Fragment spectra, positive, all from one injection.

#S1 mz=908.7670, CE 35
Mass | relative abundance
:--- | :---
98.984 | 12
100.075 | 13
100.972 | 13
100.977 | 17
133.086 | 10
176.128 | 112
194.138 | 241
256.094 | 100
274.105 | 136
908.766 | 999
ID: Unknown. Eluted at 9.8 min.

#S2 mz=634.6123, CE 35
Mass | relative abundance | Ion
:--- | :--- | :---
236.237 | 113 | C16H30N+
248.236 | 113 | C17H30N+
250.252 | 239 | C17H32N+
262.252 | 999 | C18H32N+
264.268 | 253 | C18H34N+
276.268 | 720 | C19H34N+
280.264 | 127 | C18H34NO+
598.590 | 157 | C41H76NO+ (loss of 2 H2O)
616.602 | 593 | C41H78NO2+ (loss of H2O)
634.615 | 510 | C41H80NO3+ (precursor)
ID: C41H80NO3+; most likely C41H79NO3 as [M+H]+. No structure assigned. Eluted at 9.8 min.

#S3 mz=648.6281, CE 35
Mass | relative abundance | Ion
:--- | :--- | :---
147.116 | 132 | C11H15+
235.051 | 116 | 
264.268 | 999 | C18H34N+
282.278 | 198 | C18H36NO+
291.114 | 152 | 
347.176 | 113 | 
348.180 | 103 | 
442.295 | 121 | 
630.617 | 494 | C42H80NO2+ (loss of H2O)
648.618 | 325 | 
ID: C42H82NO3+; most likely C42H81NO3 as [M+H]+. No structure assigned. Class: Sphingolipids. Eluted at 9.8 min.

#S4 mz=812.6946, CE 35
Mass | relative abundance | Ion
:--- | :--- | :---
252.268 | 87 | C17H34N+
264.268 | 999 | C18H34N+
282.279 | 91 | C18H36NO+
614.623 | 141 | C42H80NO+
632.633 | 308 | C42H82NO2+
794.686 | 337 | C48H92NO7+ (loss of H2O)
ID: Head-group and chain ions give hexosylceramide: HexCer 18:1;O2/24:0, C48H93NO8, [M+H]+. Eluted at 9.8 min.

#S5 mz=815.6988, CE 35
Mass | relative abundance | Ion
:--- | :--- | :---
125.000 | 55 | C2H6O4P+
184.073 | 999 | C5H15NO4P+
815.700 | 55 | C47H96N2O6P+ (precursor)
ID: sphingomyelin; SM 42:1;O2; C47H95N2O6P; [M+H]+. Eluted at 9.8 min.

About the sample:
Organism: Homo sapiens
MS platform: Obitrap ID-X Tribrid
Material: tibial bone
Method: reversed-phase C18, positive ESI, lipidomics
Clinical group: deceased body donor
Decomposition stage: Skeletonised
Time: 219 days post-mortem
Data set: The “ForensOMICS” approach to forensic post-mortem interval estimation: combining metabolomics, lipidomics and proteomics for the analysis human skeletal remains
